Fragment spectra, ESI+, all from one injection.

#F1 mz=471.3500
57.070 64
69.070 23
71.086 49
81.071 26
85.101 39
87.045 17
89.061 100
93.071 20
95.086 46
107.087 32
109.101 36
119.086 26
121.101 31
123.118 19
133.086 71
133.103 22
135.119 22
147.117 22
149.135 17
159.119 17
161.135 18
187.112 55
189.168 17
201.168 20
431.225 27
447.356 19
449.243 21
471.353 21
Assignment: The ion is C30H47O4+. (p = 1.00). Elutes at 5.5 min.
Annotated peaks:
- 57.070 = C4H9+
- 69.070 = C5H9+
- 71.086 = C5H11+
- 81.071 = C6H9+
- 85.101 = C6H13+
- 87.045 = C4H7O2+
- 93.071 = C7H9+
- 95.086 = C7H11+
- 109.101 = C8H13+
- 119.086 = C9H11+
- 121.101 = C9H13+
- 147.117 = C11H15+
- 187.112 = C13H15O+
- 471.353 = C30H47O4+ (precursor)
Possible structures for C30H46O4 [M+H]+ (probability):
- enoxolone, CC1(C(=O)O)CCC2(C)CCC3(C)C(=CC(=O)C4C5(C)CCC(O)C(C)(C)C5CCC43C)C2C1, p=0.11
- Koetjapic acid, C=C(C)C1CCC2(C)C(CC=C3C4CC(C)(C(=O)O)CCC4(C)CCC32C)C1(C)CCC(=O)O, p=0.09
- C=C(C)C1CCC2(C(=O)O)CCC3(C)C(CCC4C(C)(CCC(=O)O)C(C(=C)C)CCC43C)C12, p=0.06
- not listed, p=0.74

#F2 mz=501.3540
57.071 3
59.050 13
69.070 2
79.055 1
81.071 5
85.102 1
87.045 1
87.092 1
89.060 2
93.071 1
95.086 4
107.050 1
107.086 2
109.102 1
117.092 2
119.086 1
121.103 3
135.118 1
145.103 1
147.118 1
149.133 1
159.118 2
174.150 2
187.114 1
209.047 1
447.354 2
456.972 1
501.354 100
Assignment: C29H50NaO5+; most likely C29H50O5 as [M+Na]+. No structure assigned. Another ion of the same compound would help confirm this. (p = 0.91). Elutes at 5.6 min.
Annotated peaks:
- 57.071 = C4H9+
- 59.050 = C3H7O+
- 69.070 = C5H9+
- 79.055 = C6H7+
- 81.071 = C6H9+
- 85.102 = C6H13+
- 87.045 = C4H7O2+
- 93.071 = C7H9+
- 95.086 = C7H11+
- 107.050 = C7H7O+
- 107.086 = C8H11+
- 109.102 = C8H13+
- 117.092 = C6H13O2+
- 119.086 = C9H11+
- 135.118 = C10H15+
- 149.133 = C11H17+
- 501.354 = C29H50NaO5+ (precursor)

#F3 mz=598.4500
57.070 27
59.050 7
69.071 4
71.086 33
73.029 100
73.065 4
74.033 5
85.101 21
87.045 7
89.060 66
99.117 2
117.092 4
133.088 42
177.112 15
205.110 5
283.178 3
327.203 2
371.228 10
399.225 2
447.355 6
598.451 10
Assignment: The ion is C30H64NO10+. Likely class: Carboxylic acids and derivatives. (p = 0.99). Elutes at 5.7 min.
Annotated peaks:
- 57.070 = C4H9+
- 59.050 = C3H7O+
- 69.071 = C5H9+
- 71.086 = C5H11+
- 73.029 = C3H5O2+
- 85.101 = C6H13+
- 87.045 = C4H7O2+
- 89.060 = C4H9O2+
- 177.112 = C8H17O4+
- 371.228 = C16H35O9+
- 598.451 = C30H64NO10+ (precursor)

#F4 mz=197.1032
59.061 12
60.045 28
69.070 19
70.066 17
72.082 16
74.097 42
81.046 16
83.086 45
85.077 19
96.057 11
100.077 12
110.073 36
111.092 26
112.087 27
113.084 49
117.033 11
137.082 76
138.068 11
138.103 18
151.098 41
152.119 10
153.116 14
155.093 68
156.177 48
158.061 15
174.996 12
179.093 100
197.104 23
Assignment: C8H13N4O2+; most likely C8H12N4O2 as [M+H]+. No structure assigned. (p = 0.91). Elutes at 7.1 min.
Annotated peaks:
- 59.061 = C2H7N2+
- 60.045 = C2H6NO+
- 69.070 = C5H9+
- 70.066 = C4H8N+
- 72.082 = C4H10N+
- 81.046 = C4H5N2+
- 83.086 = C6H11+
- 85.077 = C4H9N2+
- 100.077 = C5H10NO+ loss of C3H3N3O
- 111.092 = C6H11N2+ loss of C2H2N2O2
- 112.087 = C5H10N3+ loss of C3H3NO2
- 137.082 = C6H9N4+ loss of C2H4O2
- 138.103 = C7H12N3+ loss of CHNO2
- 151.098 = C7H11N4+ loss of CH2O2
- 155.093 = C6H11N4O+ loss of C2H2O
- 179.093 = C8H11N4O+ loss of H2O
- 197.104 = C8H13N4O2+ (precursor)

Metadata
Source: Mus musculus
Instrument: Q Exactive
Study design: Atherosclerosis-prone Ldlr knockout mice on a high-fat diet were exposed to intermittent hypoxia and hypercapnia (modelling obstructive sleep apnea) or air. Feces were collected longitudinally over 6 weeks to compare gut metabolome changes between exposed and control mice.
Run details: genotype: Ldlr knockout; time: age 13 weeks; method: RPLC positive mode Q Exactive; health: obstructive sleep apnea model; material: feces; treatment: intermittent hypoxia and hypercapnia; medium: high-fat diet
Study: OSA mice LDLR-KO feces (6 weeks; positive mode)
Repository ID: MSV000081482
